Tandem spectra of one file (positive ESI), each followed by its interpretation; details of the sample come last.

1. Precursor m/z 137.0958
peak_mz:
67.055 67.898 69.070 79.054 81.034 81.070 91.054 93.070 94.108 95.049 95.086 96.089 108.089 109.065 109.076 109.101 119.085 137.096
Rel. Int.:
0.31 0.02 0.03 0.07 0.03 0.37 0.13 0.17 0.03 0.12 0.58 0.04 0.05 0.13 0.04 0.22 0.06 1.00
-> Ion formula C9H13O+; adduct and structure open. Confidence 1.00. tR 7.6 min.
Annotated peaks: 137.096 = C9H13O+ precursor | 119.085 = C9H11+ (H2O lost) | 109.101 = C8H13+ (CO lost) | 109.065 = C7H9O+ (C2H4 lost) | 95.086 = C7H11+ (C2H2O lost) | 95.049 = C6H7O+ (C3H6 lost) | 93.070 = C7H9+ (C2H4O lost) | 91.054 = C7H7+ (C2H6O lost) | 81.070 = C6H9+ (C3H4O lost) | 81.034 = C5H5O+ (C4H8 lost) | 79.054 = C6H7+ (C3H6O lost) | 69.070 = C5H9+ (C4H4O lost) | 67.055 = C5H7+ (C4H6O lost)

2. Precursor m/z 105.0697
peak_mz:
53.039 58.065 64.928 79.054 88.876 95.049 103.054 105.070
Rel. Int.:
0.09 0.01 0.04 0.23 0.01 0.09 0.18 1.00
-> Ion formula C8H9+; adduct and structure open. Confidence 1.00. tR 7.6 min.
Annotated peaks: 105.070 = C8H9+ precursor | 79.054 = C6H7+ (C2H2 lost) | 53.039 = C4H5+ (C4H4 lost)

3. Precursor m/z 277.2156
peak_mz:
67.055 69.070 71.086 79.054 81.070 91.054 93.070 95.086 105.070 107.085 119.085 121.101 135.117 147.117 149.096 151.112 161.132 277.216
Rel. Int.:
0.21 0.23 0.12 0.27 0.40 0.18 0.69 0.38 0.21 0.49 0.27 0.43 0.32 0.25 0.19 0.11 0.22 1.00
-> Ion formula C18H29O2+; adduct and structure open. Confidence 1.00. tR 7.6 min.
Annotated peaks: 277.216 = C18H29O2+ precursor | 161.132 = C12H17+ | 151.112 = C10H15O+ | 149.096 = C10H13O+ | 147.117 = C11H15+ | 135.117 = C10H15+ | 119.085 = C9H11+ | 107.085 = C8H11+ | 105.070 = C8H9+ | 95.086 = C7H11+ | 93.070 = C7H9+ | 91.054 = C7H7+ | 81.070 = C6H9+ | 79.054 = C6H7+ | 71.086 = C5H11+ | 69.070 = C5H9+ | 67.055 = C5H7+

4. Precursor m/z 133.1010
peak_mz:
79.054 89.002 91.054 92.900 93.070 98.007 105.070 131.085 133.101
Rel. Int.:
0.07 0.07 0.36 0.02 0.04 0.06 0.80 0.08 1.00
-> Ion formula C10H13+; adduct and structure open. Confidence 1.00. tR 7.7 min.
Annotated peaks: 133.101 = C10H13+ precursor | 105.070 = C8H9+ (C2H4 lost) | 93.070 = C7H9+ (C3H4 lost) | 91.054 = C7H7+ (C3H6 lost) | 79.054 = C6H7+ (C4H6 lost)

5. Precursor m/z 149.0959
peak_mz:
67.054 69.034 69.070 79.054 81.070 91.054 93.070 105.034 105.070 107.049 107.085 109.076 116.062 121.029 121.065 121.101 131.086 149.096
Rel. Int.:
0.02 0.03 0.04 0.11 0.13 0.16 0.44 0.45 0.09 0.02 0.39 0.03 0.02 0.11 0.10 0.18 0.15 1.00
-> Ion formula C10H13O+; adduct and structure open. Confidence 1.00. May be an in-source fragment of scan 3. tR 7.7 min.
Annotated peaks: 149.096 = C10H13O+ precursor | 131.086 = C10H11+ (H2O lost) | 121.065 = C8H9O+ (C2H4 lost) | 107.085 = C8H11+ (C2H2O lost) | 107.049 = C7H7O+ (C3H6 lost) | 105.070 = C8H9+ (C2H4O lost) | 105.034 = C7H5O+ (C3H8 lost) | 93.070 = C7H9+ (C3H4O lost) | 91.054 = C7H7+ (C3H6O lost) | 81.070 = C6H9+ (C4H4O lost) | 79.054 = C6H7+ (C4H6O lost) | 69.070 = C5H9+ (C5H4O lost) | 69.034 = C4H5O+ (C6H8 lost) | 67.054 = C5H7+ (C5H6O lost)

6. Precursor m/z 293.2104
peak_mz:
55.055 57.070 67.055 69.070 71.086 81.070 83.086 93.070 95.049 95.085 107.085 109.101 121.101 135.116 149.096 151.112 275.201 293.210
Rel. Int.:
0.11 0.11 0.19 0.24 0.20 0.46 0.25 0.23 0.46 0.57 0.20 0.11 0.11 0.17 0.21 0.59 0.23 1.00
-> Ion formula C18H29O3+; adduct and structure open. Confidence 1.00. tR 7.8 min.
Annotated peaks: 293.210 = C18H29O3+ precursor | 275.201 = C18H27O2+ (H2O lost) | 151.112 = C10H15O+ | 149.096 = C10H13O+ | 135.116 = C10H15+ | 109.101 = C8H13+ | 107.085 = C8H11+ | 95.085 = C7H11+ | 95.049 = C6H7O+ | 93.070 = C7H9+ | 83.086 = C6H11+ | 81.070 = C6H9+ | 71.086 = C5H11+ | 69.070 = C5H9+ | 67.055 = C5H7+ | 57.070 = C4H9+ | 55.055 = C4H7+

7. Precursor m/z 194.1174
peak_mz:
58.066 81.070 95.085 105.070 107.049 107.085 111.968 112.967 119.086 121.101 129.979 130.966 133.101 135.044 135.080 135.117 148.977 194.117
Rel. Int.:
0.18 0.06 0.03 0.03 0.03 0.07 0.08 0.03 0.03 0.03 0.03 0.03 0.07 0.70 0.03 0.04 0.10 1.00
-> Ion formula C11H16NO2+; adduct and structure open. Confidence 1.00. tR 7.8 min.
Candidates for C11H16NO2 [M]+, with the chance of each: (4-carboxyphenyl)methyl-trimethylazanium, C[N+](C)(C)Cc1ccc(C(=O)O)cc1, p=0.30 | not listed, p=0.70
Annotated peaks: 194.117 = C11H16NO2+ precursor | 135.117 = C10H15+ (CHNO2 lost) | 135.044 = C8H7O2+ (C3H9N lost) | 133.101 = C10H13+ (CH3NO2 lost) | 107.085 = C8H11+ (C3H5NO2 lost) | 107.049 = C7H7O+ (C4H9NO lost) | 105.070 = C8H9+ (C3H7NO2 lost) | 95.085 = C7H11+ (C4H5NO2 lost) | 81.070 = C6H9+ | 58.066 = C3H8N+

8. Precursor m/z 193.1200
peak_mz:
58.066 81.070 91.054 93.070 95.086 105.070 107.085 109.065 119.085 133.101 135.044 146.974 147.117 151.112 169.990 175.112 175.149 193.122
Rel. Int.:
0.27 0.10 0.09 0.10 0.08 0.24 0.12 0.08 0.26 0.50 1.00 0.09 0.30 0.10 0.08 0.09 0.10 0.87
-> Ion formula C12H17O2+; adduct and structure open. Confidence 0.92. tR 7.9 min.
Annotated peaks: 193.122 = C12H17O2+ precursor | 175.112 = C12H15O+ (H2O lost) | 151.112 = C10H15O+ (C2H2O lost) | 147.117 = C11H15+ (CH2O2 lost) | 135.044 = C8H7O2+ (C4H10 lost) | 133.101 = C10H13+ (C2H4O2 lost) | 119.085 = C9H11+ (C3H6O2 lost) | 109.065 = C7H9O+ (C5H8O lost) | 107.085 = C8H11+ (C4H6O2 lost) | 105.070 = C8H9+ (C4H8O2 lost) | 95.086 = C7H11+ (C5H6O2 lost) | 93.070 = C7H9+ | 91.054 = C7H7+ | 81.070 = C6H9+

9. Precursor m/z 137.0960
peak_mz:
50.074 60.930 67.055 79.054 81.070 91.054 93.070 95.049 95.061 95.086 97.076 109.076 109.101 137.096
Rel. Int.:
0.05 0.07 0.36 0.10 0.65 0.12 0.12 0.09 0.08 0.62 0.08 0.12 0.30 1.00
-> Ion formula C9H13O+; adduct and structure open. Confidence 1.00. tR 8.1 min.
Annotated peaks: 137.096 = C9H13O+ precursor | 109.101 = C8H13+ (CO lost) | 95.086 = C7H11+ (C2H2O lost) | 95.049 = C6H7O+ (C3H6 lost) | 93.070 = C7H9+ (C2H4O lost) | 91.054 = C7H7+ (C2H6O lost) | 81.070 = C6H9+ (C3H4O lost) | 79.054 = C6H7+ (C3H6O lost) | 67.055 = C5H7+ (C4H6O lost)

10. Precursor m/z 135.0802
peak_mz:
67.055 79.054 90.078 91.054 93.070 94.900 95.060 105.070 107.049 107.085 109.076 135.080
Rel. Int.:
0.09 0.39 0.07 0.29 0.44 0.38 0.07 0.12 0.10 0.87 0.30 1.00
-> Ion formula C9H11O+; adduct and structure open. Confidence 1.00. tR 8.4 min.
Annotated peaks: 107.085 = C8H11+ (CO lost) | 107.049 = C7H7O+ (C2H4 lost) | 105.070 = C8H9+ (CH2O lost) | 93.070 = C7H9+ (C2H2O lost) | 91.054 = C7H7+ (C2H4O lost) | 79.054 = C6H7+ (C3H4O lost) | 67.055 = C5H7+ (C4H4O lost)

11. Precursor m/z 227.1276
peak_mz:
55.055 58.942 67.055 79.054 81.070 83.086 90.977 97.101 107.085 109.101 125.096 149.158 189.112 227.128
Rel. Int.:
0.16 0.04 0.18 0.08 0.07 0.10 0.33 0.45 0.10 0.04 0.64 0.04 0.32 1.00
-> Ion formula C12H19O4+; adduct and structure open. Confidence 0.99. tR 8.4 min.
Annotated peaks: 227.128 = C12H19O4+ precursor | 189.112 = C9H17O4+ (C3H2 lost) | 125.096 = C8H13O+ | 109.101 = C8H13+ | 107.085 = C8H11+ | 97.101 = C7H13+ | 83.086 = C6H11+ | 81.070 = C6H9+ | 79.054 = C6H7+ | 67.055 = C5H7+ | 55.055 = C4H7+

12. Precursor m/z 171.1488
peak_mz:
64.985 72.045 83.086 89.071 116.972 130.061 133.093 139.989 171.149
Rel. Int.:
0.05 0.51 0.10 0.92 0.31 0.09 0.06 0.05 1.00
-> Ion C9H19N2O+, likely [M+H]+ of C9H18N2O; structure open. Confidence 0.95. tR 11.7 min.
Candidates for C9H18N2O [M+H]+, with the chance of each: 3-Cyclohexyl-1,1-dimethylurea, CN(C)C(=O)NC1CCCCC1, p=0.28 | not listed, p=0.72
Annotated peaks: 171.149 = C9H19N2O+ precursor | 89.071 = C3H9N2O+ (C6H10 lost) | 83.086 = C6H11+ (C3H8N2O lost) | 72.045 = C3H6NO+ (C6H13N lost)

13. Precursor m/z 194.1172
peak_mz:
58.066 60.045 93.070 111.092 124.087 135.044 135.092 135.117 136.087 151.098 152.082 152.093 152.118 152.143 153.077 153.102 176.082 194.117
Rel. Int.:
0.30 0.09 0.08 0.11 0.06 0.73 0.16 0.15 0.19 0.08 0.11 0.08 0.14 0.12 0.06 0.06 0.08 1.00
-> Ion formula C11H16NO2+; adduct and structure open. Confidence 1.00. tR 11.8 min.
Candidates for C11H16NO2 [M]+, with the chance of each: (4-carboxyphenyl)methyl-trimethylazanium, C[N+](C)(C)Cc1ccc(C(=O)O)cc1, p=0.38 | not listed, p=0.62
Annotated peaks: 194.117 = C11H16NO2+ precursor | 135.117 = C10H15+ (CHNO2 lost) | 135.044 = C8H7O2+ (C3H9N lost) | 93.070 = C7H9+ | 60.045 = C2H6NO+ | 58.066 = C3H8N+

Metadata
Source: Homo sapiens
Mass spectrometer: Q Exactive
Method: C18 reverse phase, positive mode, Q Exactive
Time: visit 1
Extract: ethanol-water (9:1)
Material: stool
Treatment: sleep restriction/sleep loss
Title: ONR Primary - Stool
Repository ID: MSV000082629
